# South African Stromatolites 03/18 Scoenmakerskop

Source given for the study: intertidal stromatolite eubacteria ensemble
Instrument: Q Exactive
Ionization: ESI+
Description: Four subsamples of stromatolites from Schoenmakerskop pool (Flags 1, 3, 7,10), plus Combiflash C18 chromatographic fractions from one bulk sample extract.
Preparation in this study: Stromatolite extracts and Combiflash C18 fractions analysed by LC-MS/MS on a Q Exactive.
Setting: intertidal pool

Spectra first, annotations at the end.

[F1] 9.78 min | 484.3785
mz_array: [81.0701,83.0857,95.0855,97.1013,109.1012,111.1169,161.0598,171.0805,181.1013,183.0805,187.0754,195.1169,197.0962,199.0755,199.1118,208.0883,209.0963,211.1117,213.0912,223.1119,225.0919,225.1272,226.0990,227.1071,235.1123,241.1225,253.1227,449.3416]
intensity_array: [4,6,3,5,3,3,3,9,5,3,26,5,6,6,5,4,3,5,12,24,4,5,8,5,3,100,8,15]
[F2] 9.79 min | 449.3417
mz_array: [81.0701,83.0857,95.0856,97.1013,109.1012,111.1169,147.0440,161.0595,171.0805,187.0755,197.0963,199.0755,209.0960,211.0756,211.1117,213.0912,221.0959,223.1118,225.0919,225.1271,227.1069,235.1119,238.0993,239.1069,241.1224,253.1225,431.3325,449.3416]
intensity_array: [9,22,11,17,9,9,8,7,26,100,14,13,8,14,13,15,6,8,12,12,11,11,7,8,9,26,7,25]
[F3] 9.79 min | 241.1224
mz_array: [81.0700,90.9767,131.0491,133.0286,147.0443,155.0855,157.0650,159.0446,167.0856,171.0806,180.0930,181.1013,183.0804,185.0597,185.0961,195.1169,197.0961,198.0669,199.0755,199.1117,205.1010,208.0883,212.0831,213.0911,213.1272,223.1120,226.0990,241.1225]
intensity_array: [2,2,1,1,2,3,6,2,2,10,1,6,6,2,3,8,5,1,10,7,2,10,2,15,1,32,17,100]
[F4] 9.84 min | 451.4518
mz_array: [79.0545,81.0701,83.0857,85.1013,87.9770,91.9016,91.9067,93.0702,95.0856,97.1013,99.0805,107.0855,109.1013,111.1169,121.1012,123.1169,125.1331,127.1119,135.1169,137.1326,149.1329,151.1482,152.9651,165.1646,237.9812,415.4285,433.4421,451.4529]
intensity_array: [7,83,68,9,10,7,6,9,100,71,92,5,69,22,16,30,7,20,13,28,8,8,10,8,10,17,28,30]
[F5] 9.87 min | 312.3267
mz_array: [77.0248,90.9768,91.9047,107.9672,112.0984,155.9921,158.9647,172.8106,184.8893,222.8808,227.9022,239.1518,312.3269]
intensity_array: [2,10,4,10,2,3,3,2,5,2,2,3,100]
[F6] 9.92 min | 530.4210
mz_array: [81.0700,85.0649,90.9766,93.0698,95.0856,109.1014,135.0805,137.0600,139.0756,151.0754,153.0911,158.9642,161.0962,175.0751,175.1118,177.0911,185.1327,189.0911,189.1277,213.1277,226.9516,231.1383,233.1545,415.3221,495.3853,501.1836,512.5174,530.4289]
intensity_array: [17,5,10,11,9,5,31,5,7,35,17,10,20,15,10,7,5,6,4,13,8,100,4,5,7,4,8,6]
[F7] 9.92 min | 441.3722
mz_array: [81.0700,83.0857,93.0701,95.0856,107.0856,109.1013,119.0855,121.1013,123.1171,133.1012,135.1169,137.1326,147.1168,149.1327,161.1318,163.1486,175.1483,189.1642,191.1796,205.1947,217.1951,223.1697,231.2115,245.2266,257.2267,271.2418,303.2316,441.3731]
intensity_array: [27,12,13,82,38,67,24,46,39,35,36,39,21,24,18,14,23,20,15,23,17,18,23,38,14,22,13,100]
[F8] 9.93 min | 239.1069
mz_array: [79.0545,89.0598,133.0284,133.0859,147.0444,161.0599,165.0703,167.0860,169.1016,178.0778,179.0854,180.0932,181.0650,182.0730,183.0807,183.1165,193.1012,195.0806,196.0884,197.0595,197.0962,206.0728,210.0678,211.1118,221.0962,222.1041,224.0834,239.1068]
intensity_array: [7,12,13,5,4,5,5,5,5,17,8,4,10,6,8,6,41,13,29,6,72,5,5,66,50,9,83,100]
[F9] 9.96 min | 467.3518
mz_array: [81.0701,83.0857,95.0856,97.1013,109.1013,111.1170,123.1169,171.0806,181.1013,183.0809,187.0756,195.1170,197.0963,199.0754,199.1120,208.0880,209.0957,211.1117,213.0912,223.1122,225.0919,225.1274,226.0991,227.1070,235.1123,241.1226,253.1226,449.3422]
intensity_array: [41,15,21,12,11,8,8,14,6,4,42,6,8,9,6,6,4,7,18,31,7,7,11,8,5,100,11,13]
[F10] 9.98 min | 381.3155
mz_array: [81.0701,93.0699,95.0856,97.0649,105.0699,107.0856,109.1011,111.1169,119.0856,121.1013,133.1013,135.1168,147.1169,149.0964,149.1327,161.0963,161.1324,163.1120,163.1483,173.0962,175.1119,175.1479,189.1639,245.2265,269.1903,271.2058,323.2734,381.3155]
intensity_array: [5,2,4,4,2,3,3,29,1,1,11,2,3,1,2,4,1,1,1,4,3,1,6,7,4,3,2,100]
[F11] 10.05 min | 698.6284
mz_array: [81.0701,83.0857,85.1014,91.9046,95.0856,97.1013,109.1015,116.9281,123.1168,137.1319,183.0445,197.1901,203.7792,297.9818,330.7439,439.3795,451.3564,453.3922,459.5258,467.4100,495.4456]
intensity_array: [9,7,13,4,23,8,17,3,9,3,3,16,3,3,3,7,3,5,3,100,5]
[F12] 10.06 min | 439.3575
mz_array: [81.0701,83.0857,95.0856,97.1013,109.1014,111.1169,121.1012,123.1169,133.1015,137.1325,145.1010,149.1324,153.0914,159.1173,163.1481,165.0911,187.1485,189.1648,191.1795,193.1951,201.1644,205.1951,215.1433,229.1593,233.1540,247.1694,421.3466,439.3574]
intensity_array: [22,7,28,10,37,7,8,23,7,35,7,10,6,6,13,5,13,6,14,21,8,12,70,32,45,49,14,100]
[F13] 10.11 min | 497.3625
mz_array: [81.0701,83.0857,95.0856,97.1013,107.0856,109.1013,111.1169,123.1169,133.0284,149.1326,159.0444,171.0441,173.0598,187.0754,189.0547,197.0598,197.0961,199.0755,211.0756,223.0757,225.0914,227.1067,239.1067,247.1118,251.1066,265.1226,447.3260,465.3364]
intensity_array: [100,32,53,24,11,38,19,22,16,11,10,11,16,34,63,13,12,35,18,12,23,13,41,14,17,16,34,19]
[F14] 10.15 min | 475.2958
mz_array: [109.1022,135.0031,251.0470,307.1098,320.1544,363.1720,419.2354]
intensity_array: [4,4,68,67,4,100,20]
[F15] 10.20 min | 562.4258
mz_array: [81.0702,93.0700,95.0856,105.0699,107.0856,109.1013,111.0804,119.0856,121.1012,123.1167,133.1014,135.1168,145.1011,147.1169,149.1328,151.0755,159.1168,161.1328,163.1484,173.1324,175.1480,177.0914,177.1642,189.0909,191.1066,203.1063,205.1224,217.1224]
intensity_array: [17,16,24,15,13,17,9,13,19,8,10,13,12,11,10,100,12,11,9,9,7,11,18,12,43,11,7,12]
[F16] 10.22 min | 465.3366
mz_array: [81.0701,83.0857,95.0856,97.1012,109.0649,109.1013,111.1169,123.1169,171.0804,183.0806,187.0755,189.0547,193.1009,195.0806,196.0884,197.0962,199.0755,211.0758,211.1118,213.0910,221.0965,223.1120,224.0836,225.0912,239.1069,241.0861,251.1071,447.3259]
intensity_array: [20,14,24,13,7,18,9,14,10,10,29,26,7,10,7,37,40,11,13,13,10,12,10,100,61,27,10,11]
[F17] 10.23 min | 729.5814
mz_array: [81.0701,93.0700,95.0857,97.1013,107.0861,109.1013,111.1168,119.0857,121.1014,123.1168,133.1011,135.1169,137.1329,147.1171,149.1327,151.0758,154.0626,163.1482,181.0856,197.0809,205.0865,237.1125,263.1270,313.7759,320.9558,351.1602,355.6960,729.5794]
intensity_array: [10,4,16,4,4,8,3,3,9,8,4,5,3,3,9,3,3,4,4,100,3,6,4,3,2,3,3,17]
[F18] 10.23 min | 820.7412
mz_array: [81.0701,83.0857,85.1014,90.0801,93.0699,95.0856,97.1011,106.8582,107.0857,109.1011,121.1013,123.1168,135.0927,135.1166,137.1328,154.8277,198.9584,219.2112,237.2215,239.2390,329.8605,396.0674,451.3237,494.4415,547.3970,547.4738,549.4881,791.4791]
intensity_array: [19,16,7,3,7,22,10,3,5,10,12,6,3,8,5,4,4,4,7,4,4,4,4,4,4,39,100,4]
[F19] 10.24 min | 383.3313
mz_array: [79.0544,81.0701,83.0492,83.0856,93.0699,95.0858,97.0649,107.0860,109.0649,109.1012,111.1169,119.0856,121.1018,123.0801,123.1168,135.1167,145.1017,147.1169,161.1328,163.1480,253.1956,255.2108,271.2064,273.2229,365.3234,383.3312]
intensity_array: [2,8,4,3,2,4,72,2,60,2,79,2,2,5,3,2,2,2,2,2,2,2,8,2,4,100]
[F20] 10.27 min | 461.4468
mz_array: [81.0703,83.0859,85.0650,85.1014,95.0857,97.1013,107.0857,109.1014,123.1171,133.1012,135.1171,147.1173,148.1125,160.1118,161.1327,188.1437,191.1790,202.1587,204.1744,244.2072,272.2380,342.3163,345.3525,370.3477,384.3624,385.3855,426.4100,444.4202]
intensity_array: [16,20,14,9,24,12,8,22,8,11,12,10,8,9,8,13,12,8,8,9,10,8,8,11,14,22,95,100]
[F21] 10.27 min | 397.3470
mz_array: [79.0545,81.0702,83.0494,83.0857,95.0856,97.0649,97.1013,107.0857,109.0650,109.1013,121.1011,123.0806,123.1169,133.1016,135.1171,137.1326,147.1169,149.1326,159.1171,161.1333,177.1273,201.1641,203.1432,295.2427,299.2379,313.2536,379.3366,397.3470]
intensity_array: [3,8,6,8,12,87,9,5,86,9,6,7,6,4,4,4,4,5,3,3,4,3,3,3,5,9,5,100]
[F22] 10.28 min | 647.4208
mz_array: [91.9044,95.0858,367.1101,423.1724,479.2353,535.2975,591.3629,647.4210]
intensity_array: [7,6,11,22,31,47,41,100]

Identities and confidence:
F1 (484.3785): The ion is C31H50NO3+. Estimated probability 0.98.
Annotated peaks: m/z 449.3416 C31H45O2+; m/z 253.1227 C17H17O2+; m/z 241.1225 C16H17O2+; m/z 227.1071 C15H15O2+; m/z 225.1272 C16H17O+; m/z 223.1119 C16H15O+; m/z 213.0912 C14H13O2+; m/z 211.1117 C15H15O+; m/z 199.1118 C14H15O+; m/z 199.0755 C13H11O2+; m/z 197.0962 C14H13O+; m/z 195.1169 C15H15+; m/z 187.0754 C12H11O2+; m/z 181.1013 C14H13+; m/z 171.0805 C12H11O+; m/z 97.1013 C7H13+; m/z 83.0857 C6H11+
F2 (449.3417): Tentative composition C31H45O2+. Estimated probability 0.88. May be an in-source fragment of F1.
Annotated peaks: m/z 449.3416 C31H45O2+ (precursor); m/z 431.3325 C31H43O+; m/z 253.1225 C17H17O2+; m/z 241.1224 C16H17O2+; m/z 239.1069 C16H15O2+; m/z 235.1119 C17H15O+; m/z 227.1069 C15H15O2+; m/z 225.1271 C16H17O+; m/z 225.0919 C15H13O2+; m/z 223.1118 C16H15O+; m/z 221.0959 C16H13O+; m/z 213.0912 C14H13O2+; m/z 211.1117 C15H15O+; m/z 211.0756 C14H11O2+; m/z 209.0960 C15H13O+; m/z 199.0755 C13H11O2+; m/z 197.0963 C14H13O+; m/z 187.0755 C12H11O2+; m/z 171.0805 C12H11O+; m/z 161.0595 C10H9O2+; m/z 147.0440 C9H7O2+; m/z 111.1169 C8H15+; m/z 109.1012 C8H13+; m/z 97.1013 C7H13+; m/z 95.0856 C7H11+; m/z 83.0857 C6H11+; m/z 81.0701 C6H9+
F3 (241.1224): The ion is C16H17O2+. May be an in-source fragment of F1.
Annotated peaks: m/z 241.1225 C16H17O2+ (precursor); m/z 226.0990 C15H14O2+•; m/z 223.1120 C16H15O+; m/z 213.1272 C15H17O+; m/z 213.0911 C14H13O2+; m/z 208.0883 C15H12O+•; m/z 205.1010 C16H13+; m/z 199.1117 C14H15O+; m/z 199.0755 C13H11O2+; m/z 197.0961 C14H13O+; m/z 195.1169 C15H15+; m/z 185.0961 C13H13O+; m/z 185.0597 C12H9O2+; m/z 183.0804 C13H11O+; m/z 181.1013 C14H13+; m/z 171.0806 C12H11O+; m/z 167.0856 C13H11+; m/z 159.0446 C10H7O2+; m/z 157.0650 C11H9O+; m/z 155.0855 C12H11+; m/z 147.0443 C9H7O2+; m/z 133.0286 C8H5O2+; m/z 131.0491 C9H7O+; m/z 81.0700 C6H9+
F4 (451.4518): The ion is C30H59O2+. Estimated probability 0.99.
Annotated peaks: m/z 451.4529 C30H59O2+ (precursor); m/z 433.4421 C30H57O+; m/z 165.1646 C12H21+; m/z 151.1482 C11H19+; m/z 149.1329 C11H17+; m/z 137.1326 C10H17+; m/z 135.1169 C10H15+; m/z 127.1119 C8H15O+; m/z 125.1331 C9H17+; m/z 123.1169 C9H15+; m/z 121.1012 C9H13+; m/z 111.1169 C8H15+; m/z 109.1013 C8H13+; m/z 107.0855 C8H11+; m/z 99.0805 C6H11O+; m/z 97.1013 C7H13+; m/z 95.0856 C7H11+; m/z 93.0702 C7H9+; m/z 85.1013 C6H13+; m/z 83.0857 C6H11+; m/z 81.0701 C6H9+; m/z 79.0545 C6H7+
F5 (312.3267): No confident match or formula.
F6 (530.4210): Ion C33H56NO4+, likely [M+NH4]+ of C33H52O4; structure open. Estimated probability 0.97.
Annotated peaks: m/z 495.3853 C33H51O3+; m/z 415.3221 C27H43O3+; m/z 231.1383 C15H19O2+; m/z 213.1277 C15H17O+; m/z 189.1277 C13H17O+; m/z 189.0911 C12H13O2+; m/z 185.1327 C14H17+; m/z 177.0911 C11H13O2+; m/z 175.1118 C12H15O+; m/z 175.0751 C11H11O2+; m/z 161.0962 C11H13O+; m/z 153.0911 C9H13O2+; m/z 151.0754 C9H11O2+; m/z 139.0756 C8H11O2+; m/z 137.0600 C8H9O2+; m/z 135.0805 C9H11O+; m/z 109.1014 C8H13+; m/z 95.0856 C7H11+; m/z 93.0698 C7H9+; m/z 85.0649 C5H9O+; m/z 81.0700 C6H9+
F7 (441.3722): The ion is C30H49O2+.
Annotated peaks: m/z 441.3731 C30H49O2+ (precursor); m/z 303.2316 C20H31O2+; m/z 271.2418 C20H31+; m/z 257.2267 C19H29+; m/z 245.2266 C18H29+; m/z 231.2115 C17H27+; m/z 223.1697 C14H23O2+; m/z 217.1951 C16H25+; m/z 205.1947 C15H25+; m/z 191.1796 C14H23+; m/z 189.1642 C14H21+; m/z 175.1483 C13H19+; m/z 163.1486 C12H19+; m/z 161.1318 C12H17+; m/z 149.1327 C11H17+; m/z 147.1168 C11H15+; m/z 137.1326 C10H17+; m/z 135.1169 C10H15+; m/z 133.1012 C10H13+; m/z 123.1171 C9H15+; m/z 121.1013 C9H13+; m/z 119.0855 C9H11+; m/z 109.1013 C8H13+; m/z 107.0856 C8H11+; m/z 95.0856 C7H11+; m/z 93.0701 C7H9+; m/z 83.0857 C6H11+; m/z 81.0700 C6H9+
F8 (239.1069): The ion is C16H15O2+.
Annotated peaks: m/z 239.1068 C16H15O2+ (precursor); m/z 224.0834 C15H12O2+•; m/z 222.1041 C16H14O+•; m/z 221.0962 C16H13O+; m/z 211.1118 C15H15O+; m/z 197.0962 C14H13O+; m/z 197.0595 C13H9O2+; m/z 196.0884 C14H12O+•; m/z 195.0806 C14H11O+; m/z 193.1012 C15H13+; m/z 183.1165 C14H15+; m/z 183.0807 C13H11O+; m/z 181.0650 C13H9O+; m/z 179.0854 C14H11+; m/z 178.0778 C14H10+•; m/z 169.1016 C13H13+; m/z 167.0860 C13H11+; m/z 165.0703 C13H9+; m/z 161.0599 C10H9O2+; m/z 147.0444 C9H7O2+; m/z 133.0284 C8H5O2+; m/z 79.0545 C6H7+
F9 (467.3518): The ion is C31H47O3+.
Annotated peaks: m/z 449.3422 C31H45O2+; m/z 253.1226 C17H17O2+; m/z 241.1226 C16H17O2+; m/z 235.1123 C17H15O+; m/z 227.1070 C15H15O2+; m/z 226.0991 C15H14O2+•; m/z 225.1274 C16H17O+; m/z 225.0919 C15H13O2+; m/z 223.1122 C16H15O+; m/z 213.0912 C14H13O2+; m/z 211.1117 C15H15O+; m/z 199.1120 C14H15O+; m/z 199.0754 C13H11O2+; m/z 197.0963 C14H13O+; m/z 195.1170 C15H15+; m/z 187.0756 C12H11O2+; m/z 183.0809 C13H11O+; m/z 181.1013 C14H13+; m/z 171.0806 C12H11O+; m/z 123.1169 C9H15+; m/z 111.1170 C8H15+; m/z 109.1013 C8H13+; m/z 97.1013 C7H13+; m/z 95.0856 C7H11+; m/z 83.0857 C6H11+; m/z 81.0701 C6H9+
F10 (381.3155): The ion is C27H41O+. Likely class: Steroids and steroid derivatives.
Annotated peaks: m/z 381.3155 C27H41O+ (precursor); m/z 323.2734 C24H35+; m/z 271.2058 C19H27O+; m/z 269.1903 C19H25O+; m/z 245.2265 C18H29+; m/z 189.1639 C14H21+; m/z 175.1479 C13H19+; m/z 175.1119 C12H15O+; m/z 173.0962 C12H13O+; m/z 163.1120 C11H15O+; m/z 161.0963 C11H13O+; m/z 149.1327 C11H17+; m/z 149.0964 C10H13O+; m/z 147.1169 C11H15+; m/z 135.1168 C10H15+; m/z 133.1013 C10H13+; m/z 119.0856 C9H11+; m/z 111.1169 C8H15+; m/z 109.1011 C8H13+; m/z 107.0856 C8H11+; m/z 105.0699 C8H9+; m/z 97.0649 C6H9O+; m/z 95.0856 C7H11+; m/z 93.0699 C7H9+; m/z 81.0701 C6H9+
F11 (698.6284): [M+NH4]+ of TG 39:0, C42H80O6 (rule-based lipid annotation).
Annotated peaks: m/z 467.4100 C29H55O4+; m/z 439.3795 C27H51O4+; m/z 197.1901 C13H25O+; m/z 123.1168 C9H15+; m/z 109.1015 C8H13+; m/z 97.1013 C7H13+; m/z 95.0856 C7H11+; m/z 85.1014 C6H13+; m/z 83.0857 C6H11+; m/z 81.0701 C6H9+
F12 (439.3575): The ion is C30H47O2+. Estimated probability 1.00.
Annotated peaks: m/z 439.3574 C30H47O2+ (precursor); m/z 421.3466 C30H45O+; m/z 247.1694 C16H23O2+; m/z 233.1540 C15H21O2+; m/z 229.1593 C16H21O+; m/z 215.1433 C15H19O+; m/z 205.1951 C15H25+; m/z 201.1644 C15H21+; m/z 193.1951 C14H25+; m/z 191.1795 C14H23+; m/z 189.1648 C14H21+; m/z 187.1485 C14H19+; m/z 165.0911 C10H13O2+; m/z 163.1481 C12H19+; m/z 159.1173 C12H15+; m/z 153.0914 C9H13O2+; m/z 149.1324 C11H17+; m/z 145.1010 C11H13+; m/z 137.1325 C10H17+; m/z 133.1015 C10H13+; m/z 123.1169 C9H15+; m/z 121.1012 C9H13+; m/z 111.1169 C8H15+; m/z 109.1014 C8H13+; m/z 97.1013 C7H13+; m/z 95.0856 C7H11+; m/z 83.0857 C6H11+; m/z 81.0701 C6H9+
F13 (497.3625): The ion is C32H49O4+.
Annotated peaks: m/z 465.3364 C31H45O3+; m/z 447.3260 C31H43O2+; m/z 265.1226 C18H17O2+; m/z 251.1066 C17H15O2+; m/z 247.1118 C18H15O+; m/z 239.1067 C16H15O2+; m/z 227.1067 C15H15O2+; m/z 225.0914 C15H13O2+; m/z 223.0757 C15H11O2+; m/z 211.0756 C14H11O2+; m/z 199.0755 C13H11O2+; m/z 197.0961 C14H13O+; m/z 197.0598 C13H9O2+; m/z 189.0547 C11H9O3+; m/z 187.0754 C12H11O2+; m/z 173.0598 C11H9O2+; m/z 171.0441 C11H7O2+; m/z 159.0444 C10H7O2+; m/z 149.1326 C11H17+; m/z 133.0284 C8H5O2+; m/z 123.1169 C9H15+; m/z 111.1169 C8H15+; m/z 109.1013 C8H13+; m/z 107.0856 C8H11+; m/z 97.1013 C7H13+; m/z 95.0856 C7H11+; m/z 83.0857 C6H11+; m/z 81.0701 C6H9+
F14 (475.2958): Ion C28H44O4P+, likely [M+H]+ of C28H43O4P; structure open. Estimated probability 0.99.
Candidates for C28H43O4P [M+H]+, with the chance of each: bis(2,4-ditert-butylphenyl) hydrogen phosphate, CC(C)(C)c1ccc(OP(=O)(O)Oc2ccc(C(C)(C)C)cc2C(C)(C)C)c(C(C)(C)C)c1, p=39%; other, p=61%
Annotated peaks: m/z 419.2354 C24H36O4P+; m/z 363.1720 C20H28O4P+; m/z 307.1098 C16H20O4P+; m/z 251.0470 C12H12O4P+; m/z 109.1022 C8H13+
F15 (562.4258): The ion is best explained as C37H56NO3+.
Annotated peaks: m/z 217.1224 C14H17O2+; m/z 205.1224 C13H17O2+; m/z 203.1063 C13H15O2+; m/z 191.1066 C12H15O2+; m/z 189.0909 C12H13O2+; m/z 177.1642 C13H21+; m/z 177.0914 C11H13O2+; m/z 175.1480 C13H19+; m/z 173.1324 C13H17+; m/z 163.1484 C12H19+; m/z 161.1328 C12H17+; m/z 159.1168 C12H15+; m/z 151.0755 C9H11O2+; m/z 149.1328 C11H17+; m/z 147.1169 C11H15+; m/z 145.1011 C11H13+; m/z 135.1168 C10H15+; m/z 133.1014 C10H13+; m/z 123.1167 C9H15+; m/z 121.1012 C9H13+; m/z 119.0856 C9H11+; m/z 111.0804 C7H11O+; m/z 109.1013 C8H13+; m/z 107.0856 C8H11+; m/z 105.0699 C8H9+; m/z 95.0856 C7H11+; m/z 93.0700 C7H9+; m/z 81.0702 C6H9+
F16 (465.3366): Tentative composition C31H45O3+. Estimated probability 0.89.
Candidates, with the chance of each: CC(C)=CCCC(C)CCCC(C)CCCC(C)=CCC12OC1(C)C(=O)c1ccccc1C2=O as [M+H]+ (in silico), p=10%; CC(=CC(O)C12OC1(C)C(=O)c1ccccc1C2=O)CCCC(C)CCCC(C)CCCC(C)C as [M+H-H2O]+, p=3%; other, p=87%
Annotated peaks: m/z 447.3259 C31H43O2+; m/z 251.1071 C17H15O2+; m/z 241.0861 C15H13O3+; m/z 239.1069 C16H15O2+; m/z 225.0912 C15H13O2+; m/z 224.0836 C15H12O2+•; m/z 223.1120 C16H15O+; m/z 221.0965 C16H13O+; m/z 213.0910 C14H13O2+; m/z 211.1118 C15H15O+; m/z 211.0758 C14H11O2+; m/z 199.0755 C13H11O2+; m/z 197.0962 C14H13O+; m/z 195.0806 C14H11O+; m/z 193.1009 C15H13+; m/z 189.0547 C11H9O3+; m/z 187.0755 C12H11O2+; m/z 183.0806 C13H11O+; m/z 171.0804 C12H11O+; m/z 123.1169 C9H15+; m/z 111.1169 C8H15+; m/z 109.1013 C8H13+; m/z 109.0649 C7H9O+; m/z 97.1012 C7H13+; m/z 95.0856 C7H11+; m/z 83.0857 C6H11+; m/z 81.0701 C6H9+
F17 (729.5814): The ion is C49H77O4+. Estimated probability 0.92.
Annotated peaks: m/z 729.5794 C49H77O4+ (precursor); m/z 237.1125 C13H17O4+; m/z 197.0809 C10H13O4+; m/z 181.0856 C10H13O3+; m/z 163.1482 C12H19+; m/z 149.1327 C11H17+; m/z 135.1169 C10H15+; m/z 123.1168 C9H15+; m/z 121.1014 C9H13+; m/z 109.1013 C8H13+; m/z 107.0861 C8H11+; m/z 97.1013 C7H13+; m/z 95.0857 C7H11+; m/z 81.0701 C6H9+
F18 (820.7412): Lipid: TG 48:2 (C51H94O6, [M+NH4]+). Sum composition; the individual chains are not resolved.
Annotated peaks: m/z 549.4881 C35H65O4+; m/z 547.4738 C35H63O4+; m/z 237.2215 C16H29O+; m/z 137.1328 C10H17+; m/z 135.1166 C10H15+; m/z 123.1168 C9H15+; m/z 121.1013 C9H13+; m/z 109.1011 C8H13+; m/z 107.0857 C8H11+; m/z 97.1011 C7H13+; m/z 95.0856 C7H11+; m/z 93.0699 C7H9+; m/z 85.1014 C6H13+; m/z 83.0857 C6H11+; m/z 81.0701 C6H9+
F19 (383.3313): Ion C27H43O+, likely [M+H]+ of C27H42O; structure open.
Candidates for C27H42O [M+H]+, with the chance of each: CC(C)CC=CC(C)C1CCC2C3CCC4=CC(=O)CCC4(C)C3CCC12C, p=30%; CCC(C)C=CC(C)C1CCC2C3CCC4=CC(=O)CCC4(C)C3CCC12C, p=21%; other, p=49%
Annotated peaks: m/z 383.3312 C27H43O+ (precursor); m/z 271.2064 C19H27O+; m/z 123.0801 C8H11O+; m/z 111.1169 C8H15+; m/z 109.0649 C7H9O+; m/z 97.0649 C6H9O+; m/z 95.0858 C7H11+; m/z 83.0492 C5H7O+; m/z 81.0701 C6H9+
F20 (461.4468): Tentative composition C30H57N2O+.
Annotated peaks: m/z 444.4202 C30H54NO+; m/z 426.4100 C30H52N+; m/z 384.3624 C27H46N+; m/z 345.3525 C25H45+; m/z 244.2072 C17H26N+; m/z 204.1744 C14H22N+; m/z 202.1587 C14H20N+; m/z 191.1790 C14H23+; m/z 188.1437 C13H18N+; m/z 161.1327 C12H17+; m/z 160.1118 C11H14N+; m/z 148.1125 C10H14N+; m/z 147.1173 C11H15+; m/z 135.1171 C10H15+; m/z 133.1012 C10H13+; m/z 123.1171 C9H15+; m/z 109.1014 C8H13+; m/z 107.0857 C8H11+; m/z 97.1013 C7H13+; m/z 95.0857 C7H11+; m/z 85.1014 C6H13+; m/z 85.0650 C5H9O+; m/z 83.0859 C6H11+; m/z 81.0703 C6H9+
F21 (397.3470): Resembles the [M+H]+ spectrum of Brassicasterol (CC(C)C(C)C=CC(C)C1CCC2C3CC=C4CC(O)CCC4(C)C3CCC12C, m/z 399.3621); the precursor differs by -H2. Formula C28H44O, [M+H]+. Probably two fewer hydrogens (one more ring or double bond); the site is not known. The scaffold is a hypothesis.
Annotated peaks: m/z 397.3470 C28H45O+ (precursor); m/z 379.3366 C28H43+; m/z 201.1641 C15H21+; m/z 177.1273 C12H17O+; m/z 161.1333 C12H17+; m/z 159.1171 C12H15+; m/z 149.1326 C11H17+; m/z 147.1169 C11H15+; m/z 137.1326 C10H17+; m/z 135.1171 C10H15+; m/z 133.1016 C10H13+; m/z 123.1169 C9H15+; m/z 123.0806 C8H11O+; m/z 121.1011 C9H13+; m/z 109.0650 C7H9O+; m/z 107.0857 C8H11+; m/z 97.1013 C7H13+; m/z 97.0649 C6H9O+; m/z 95.0856 C7H11+; m/z 83.0857 C6H11+; m/z 83.0494 C5H7O+; m/z 81.0702 C6H9+; m/z 79.0545 C6H7+
F22 (647.4208): Unassigned.
